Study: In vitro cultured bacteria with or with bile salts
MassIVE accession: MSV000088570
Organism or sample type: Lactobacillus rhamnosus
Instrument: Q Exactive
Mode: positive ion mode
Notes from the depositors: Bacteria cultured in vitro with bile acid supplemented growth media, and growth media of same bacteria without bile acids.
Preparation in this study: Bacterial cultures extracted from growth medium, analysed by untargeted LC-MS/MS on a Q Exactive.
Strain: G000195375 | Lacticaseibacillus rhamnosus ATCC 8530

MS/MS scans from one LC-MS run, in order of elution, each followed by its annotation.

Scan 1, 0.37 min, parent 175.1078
strong (>30%): 72.0810 [C4H10N+] 70.0654 [C4H8N+] 60.0561 129.1024 [C6H13N2O+ (CH2O2 lost)] 116.0707 [C5H10NO2+ (C2H5NO lost)] 118.0863 [C5H12NO2+ (C2H3NO lost)]
medium (5-30%): 130.0977 158.0924 129.0184 112.0870
Assignment: Likely formula C7H14N2O3 ([M+H]+, ion C7H15N2O3+). Likely class: Carboxylic acids and derivatives.
Candidates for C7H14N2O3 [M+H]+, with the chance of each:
  0.50 Gly-Val, CC(C)C(NC(=O)CN)C(=O)O
  0.50 other

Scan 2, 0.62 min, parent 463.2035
strong (>30%): 86.0965 [C5H12N+] 245.0768 [C9H13N2O6+]
medium (5-30%): 217.0819 [C8H13N2O5+] 219.1339 [C9H19N2O4+] 102.0551 [C4H8NO2+] 84.0445 [C4H6NO+] 182.0451 [C8H8NO4+] 70.0654 [C4H8N+] 130.0501 [C5H8NO3+] 87.0999
Assignment: Ion formula C18H31N4O10+; adduct and structure open. Likely class: Polypeptides.

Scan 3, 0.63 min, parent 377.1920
strong (>30%): 86.0965 [C5H12N+] 293.1495 [C15H21N2O4+ (CH8O4 lost)] 341.1703 [C16H25N2O6+ (2 H2O lost)] 72.0810 [C4H10N+] 216.1230 [C10H18NO4+] 70.0654 [C4H8N+] 116.0708 [C5H10NO2+] 129.1023 [C6H13N2O+] 84.0808 [C5H10N+] 110.0714
Assignment: Tentative composition C16H29N2O8+.

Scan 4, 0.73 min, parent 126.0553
strong (>30%): 108.0445 [C6H6NO+ (H2O lost)] 84.9598
medium (5-30%): 126.0552 [precursor] 102.9703 80.0497 [C5H6N+ (CH2O2 lost)] 109.0286 [C6H5O2+ (NH3 lost)] 82.0653 [C5H8N+ (CO2 lost)] 56.9653 109.0478 81.0336 [C5H5O+ (CH3NO lost)]
Assignment: Likely formula C6H7NO2 ([M+H]+, ion C6H8NO2+). Likely class: Phenols.
Candidates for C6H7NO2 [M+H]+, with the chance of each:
  0.15 4-aminobenzene-1,3-diol, Nc1ccc(O)cc1O
  0.12 4-Aminocatechol, Nc1ccc(O)c(O)c1
  0.07 3-aminobenzene-1,2-diol, Nc1cccc(O)c1O
  0.05 2-aminobenzene-1,3-diol, Nc1c(O)cccc1O
  0.04 aminohydroquinone, Nc1cc(O)ccc1O
  0.57 other

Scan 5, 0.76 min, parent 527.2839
strong (>30%): 110.0714 [C5H8N3+] 70.0654 [C4H8N+] 227.1137
medium (5-30%): 86.0965 [C5H12N+] 226.1185 [C10H16N3O3+] 98.0601 [C5H8NO+] 527.2833 [precursor] 111.0748 72.0810 [C4H10N+] 209.1039 [C9H13N4O2+]
Assignment: Likely formula C23H38N6O8 ([M+H]+, ion C23H39N6O8+). Likely class: Polypeptides.
Candidates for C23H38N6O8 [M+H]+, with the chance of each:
  0.22 CC(C)C(NC(=O)C(CO)NC(=O)C(CCC(N)=O)NC(=O)C1CCCN1C(=O)C1CCCN1)C(=O)O (in silico)
  0.78 other

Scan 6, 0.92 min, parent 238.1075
strong (>30%): 89.0598 [C4H9O2+] 192.1023 [C11H14NO2+ (CH2O2 lost)] 133.0863 [C6H13O3+] 120.0810 [C8H10N+]
medium (5-30%): 166.0864 [C9H12NO2+ (C3H4O2 lost)] 132.0811 [C9H10N+] 121.0844 112.0758 [C6H10NO+] 167.0898
weak (<5%): 86.0966 [C5H12N+]
Assignment: Likely formula C12H15NO4 ([M+H]+, ion C12H16NO4+). Likely class: Carboxylic acids and derivatives.

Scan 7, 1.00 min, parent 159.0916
strong (>30%): 159.0917 [precursor] 132.0810 [C9H10N+ (HCN lost)] 113.9638
medium (5-30%): 118.0652 [C8H8N+ (C2H3N lost)] 130.0654 [C9H8N+ (CH3N lost)] 131.9745 128.9509 55.9349 142.0653 [C10H8N+ (NH3 lost)] 72.9374
Assignment: Ion formula C10H11N2+; adduct and structure open.

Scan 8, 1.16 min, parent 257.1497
strong (>30%): 229.1548 [C11H21N2O3+ (CO lost)] 100.0757 [C5H10NO+] 86.0965 [C5H12N+] 110.0966 [C7H12N+] 72.0811 [C4H10N+]
medium (5-30%): 70.0655 [C4H8N+] 105.0700 [C8H9+] 129.1024 [C6H13N2O+] 84.0810 [C5H10N+] 82.0653 [C5H8N+]
Assignment: Ion formula C12H21N2O4+; adduct and structure open.

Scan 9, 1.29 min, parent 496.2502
strong (>30%): 86.0965 [C5H12N+] 187.1446 [C9H19N2O2+] 229.1548 [C11H21N2O3+] 215.1392 [C10H19N2O3+] 116.0707 [C5H10NO2+] 257.1497 [C12H21N2O4+]
medium (5-30%): 211.1445 [C11H19N2O2+] 74.0604 [C3H8NO+] 239.1394 [C12H19N2O3+] 233.1498 [C10H21N2O4+]
Assignment: Likely formula C20H37N3O11 ([M+H]+, ion C20H38N3O11+).

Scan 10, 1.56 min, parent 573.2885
strong (>30%): 70.0654 [C4H8N+] 227.1024 [C10H15N2O4+] 86.0964 [C5H12N+] 199.1082 [C9H15N2O3+]
medium (5-30%): 72.0810 [C4H10N+] 217.0816 [C8H13N2O5+] 91.8898 340.1862 [C16H26N3O5+] 216.0974 [C8H14N3O4+] 329.1820 [C14H25N4O5+]
Assignment: Likely formula C24H40N6O10 ([M+H]+, ion C24H41N6O10+). Likely class: Polypeptides.
Candidates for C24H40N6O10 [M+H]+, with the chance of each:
  0.09 CC(C)CC(NC(=O)C(CCC(=O)O)NC(=O)C1CCCN1)C(=O)NC(CC(N)=O)C(=O)NC(C(=O)O)C(C)O (in silico)
  0.03 CCC(C)C(NC(=O)C(CCC(=O)O)NC(=O)C1CCCN1)C(=O)NC(CC(N)=O)C(=O)NC(C(=O)O)C(C)O (in silico)
  0.88 other

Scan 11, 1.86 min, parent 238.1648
strong (>30%): 133.0862 [C6H13O3+] 89.0597 [C4H9O2+] 86.0965 221.1379 [C10H21O5+ (NH3 lost)]
medium (5-30%): 120.0808 70.0656 110.0716 72.0812 116.0709 238.1649 [precursor]
Assignment: Ion formula C10H24NO5+; adduct and structure open. Likely class: Organooxygen compounds.

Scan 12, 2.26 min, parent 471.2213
strong (>30%): 70.0654 [C4H8N+] 86.0965 [C5H12N+]
medium (5-30%): 129.1024 [C6H13N2O+] 72.0810 [C4H10N+] 84.0809 [C5H10N+] 147.0767 [C5H11N2O3+] 244.1289 [C10H18N3O4+] 84.0445 [C4H6NO+] 110.0714 [C5H8N3+] 183.1493 [C10H19N2O+]
Assignment: Likely formula C22H32N4O6 ([M+Na]+, ion C22H32N4NaO6+). Likely class: Polypeptides. This ion alone may not settle the call.

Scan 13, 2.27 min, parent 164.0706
strong (>30%): 164.0706 [precursor]
medium (5-30%): 120.0809 [C8H10N+ (CO2 lost)]
weak (<5%): 146.0602 [C9H8NO+ (H2O lost)] 136.0760 [C8H10NO+ (CO lost)] 108.0444 [C6H6NO+ (C3H4O lost)] 146.0812 149.0473 85.0285 [C4H5O2+ (C5H5N lost)] 122.0602 [C7H8NO+ (C2H2O lost)]
Assignment: Likely formula C9H9NO2 ([M+H]+, ion C9H10NO2+).

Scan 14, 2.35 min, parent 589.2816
strong (>30%): 187.1080 [C8H15N2O3+] 70.0654 [C4H8N+] 86.0965 [C5H12N+] 72.0810 [C4H10N+]
medium (5-30%): 84.0445 [C4H6NO+] 215.1028 [C9H15N2O4+] 102.0551 [C4H8NO2+] 84.0809 [C5H10N+] 246.1444 [C10H20N3O4+] 183.1495 [C10H19N2O+]
Assignment: Likely formula C24H40N6O11 ([M+H]+, ion C24H41N6O11+).

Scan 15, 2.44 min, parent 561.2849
strong (>30%): 70.0655 [C4H8N+] 302.1499 129.1025 [C6H13N2O+]
medium (5-30%): 110.0714 [C5H8N3+] 86.0965 [C5H12N+] 84.0809 [C5H10N+] 223.0713 [C10H11N2O4+] 205.0973 [C11H13N2O2+] 303.1535 188.0709 [C11H10NO2+]
Assignment: Likely formula C27H40N6O5S ([M+H]+, ion C27H41N6O5S+).
Candidates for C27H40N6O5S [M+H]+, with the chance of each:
  0.19 CSCCC(N)C(=O)NC(CCCCN)C(=O)N1CCCC1C(=O)NC(Cc1c[nH]c2ccccc12)C(=O)O (in silico)
  0.81 other

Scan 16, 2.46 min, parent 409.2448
strong (>30%): 70.0654 [C4H8N+] 139.1233 [C8H15N2+] 195.1133 [C10H15N2O2+] 167.1180 [C9H15N2O+] 215.1391 [C10H19N2O3+]
medium (5-30%): 86.0965 [C5H12N+] 83.0605 [C4H7N2+] 244.1291 [C10H18N3O4+] 147.0767 [C5H11N2O3+] 169.1336 [C9H17N2O+]
Assignment: Likely formula C20H32N4O5 ([M+H]+, ion C20H33N4O5+).
Candidates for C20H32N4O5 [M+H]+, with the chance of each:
  0.08 CC(C)C(NC(=O)C1CCCN1C(=O)C1CCCN1C(=O)C1CCCN1)C(=O)O (in silico)
  0.05 CC(C)C(NC(=O)C1CCCN1C(=O)C1CCCN1)C(=O)N1CCCC1C(=O)O (in silico)
  0.87 other

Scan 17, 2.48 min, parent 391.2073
strong (>30%): 112.0758 [C6H10NO+] 271.1651 [C13H23N2O4+] 70.0654 [C4H8N+] 149.0234 [C8H5O3+]
medium (5-30%): 229.1547 [C11H21N2O3+] 355.1863 [C17H27N2O6+ (2 H2O lost)] 120.0810 [C8H10N+] 84.0809 [C5H10N+] 86.0965 [C5H12N+] 219.1603
Assignment: Likely formula C17H30N2O8 ([M+H]+, ion C17H31N2O8+). Likely class: Carboxylic acids and derivatives.

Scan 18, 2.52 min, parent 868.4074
strong (>30%): 70.0654 [C4H8N+]
medium (5-30%): 227.1027 [C10H15N2O4+] 324.1559 [C15H22N3O5+] 428.2130 195.1132 [C10H15N2O2+] 86.0965 [C5H12N+] 296.1247 [C13H18N3O5+] 126.0551 [C6H8NO2+] 212.0743 296.1605 [C14H22N3O4+]
Assignment: Ion formula C37H58N9O15+; adduct and structure open.

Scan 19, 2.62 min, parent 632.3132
strong (>30%): 102.0550 [C4H8NO2+] 86.0965 [C5H12N+] 197.1289 [C10H17N2O2+] 215.1390 [C10H19N2O3+] 84.0445 [C4H6NO+] 132.1022 [C6H14NO2+] 243.1339 [C11H19N2O4+] 241.0818 [C10H13N2O5+]
medium (5-30%): 225.1233 [C11H17N2O3+] 259.0925 [C10H15N2O6+]
Assignment: Likely formula C27H45N5O12 ([M+H]+, ion C27H46N5O12+).

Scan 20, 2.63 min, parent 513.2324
strong (>30%): 70.0654 [C4H8N+] 229.1546 [C11H21N2O3+] 86.0965 [C5H12N+] 72.0811 [C4H10N+]
medium (5-30%): 110.0715 [C5H8N3+] 285.1213 [C14H18N2NaO3+] 84.0809 [C5H10N+] 84.0445 [C4H6NO+] 269.1110 [C10H18N2NaO5+] 129.1024 [C6H13N2O+]
Assignment: Likely formula C24H34N4O7 ([M+Na]+, ion C24H34N4NaO7+). Likely class: Carboxylic acids and derivatives. This ion alone may not settle the call.

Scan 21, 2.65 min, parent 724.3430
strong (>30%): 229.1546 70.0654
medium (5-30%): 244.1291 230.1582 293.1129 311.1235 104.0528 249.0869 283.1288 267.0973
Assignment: Unknown.

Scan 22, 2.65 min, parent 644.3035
strong (>30%): 70.0654 [C4H8N+] 125.0712 [C6H9N2O+]
medium (5-30%): 256.1444 [C15H18N3O+] 159.0917 [C10H11N2+] 284.1390 [C16H18N3O2+] 86.0965 [C5H12N+] 72.0810 [C4H10N+] 133.0609 [C4H9N2O3+] 244.0925 [C9H14N3O5+] 84.0445 [C4H6NO+]
Assignment: Likely formula C30H41N7O9 ([M+H]+, ion C30H42N7O9+).
Candidates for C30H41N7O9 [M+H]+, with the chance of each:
  0.19 CC(C)C(NC(=O)C(CCC(N)=O)NC(=O)C(CC(=O)O)NC(=O)C(Cc1c[nH]c2ccccc12)NC(=O)C1CCCN1)C(=O)O (in silico)
  0.81 other

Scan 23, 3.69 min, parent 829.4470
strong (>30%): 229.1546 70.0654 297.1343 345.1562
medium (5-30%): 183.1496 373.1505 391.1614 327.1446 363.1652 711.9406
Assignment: Not annotated.

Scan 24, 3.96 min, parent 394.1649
strong (>30%): 304.1328 [C20H18NO2+ (C3H6O3 lost)] 316.1335 [C21H18NO2+ (C2H6O3 lost)] 334.1439 [C21H20NO3+ (C2H4O2 lost)] 103.0390 [C4H7O3+] 330.1488 [C22H20NO2+ (CH2O2 + H2O lost)] 292.1329 [C19H18NO2+] 288.1387 [C20H18NO+] 394.1650 [precursor] 91.0542 [C7H7+]
medium (5-30%): 305.1367
Assignment: Likely formula C23H23NO5 ([M+H]+, ion C23H24NO5+).

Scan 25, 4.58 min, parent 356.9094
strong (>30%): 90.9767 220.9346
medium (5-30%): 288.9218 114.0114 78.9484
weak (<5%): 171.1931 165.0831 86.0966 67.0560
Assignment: Unassigned.

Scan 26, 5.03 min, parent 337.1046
strong (>30%): 337.1046 [precursor] 89.0598
medium (5-30%): 133.0861 321.2639 195.1233 71.0858 [C5H11+] 85.1013 [C6H13+] 135.0033 82.9451
weak (<5%): 73.0651 [C4H9O+]
Assignment: Best structure, with high confidence: Diethylene glycol dibenzoate, O=C(OCCOCCOC(=O)c1ccccc1)c1ccccc1 (C18H18O5, [M+Na]+). Likely class: Benzene and substituted derivatives. This ion alone may not settle the call.

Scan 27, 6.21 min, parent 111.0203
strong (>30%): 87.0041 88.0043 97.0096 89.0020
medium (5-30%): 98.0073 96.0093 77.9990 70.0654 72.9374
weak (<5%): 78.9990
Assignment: Not annotated.

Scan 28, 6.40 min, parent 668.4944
strong (>30%): 281.2476 [C18H33O2+]
medium (5-30%): 89.0598 [C4H9O2+] 282.2510 133.0863 [C6H13O3+] 309.2789 [C20H37O2+]
weak (<5%): 310.2817 81.0702 [C6H9+] 87.0443 69.0703 95.0857
Assignment: Likely formula C34H66O11 ([M+NH4]+, ion C34H70NO11+).
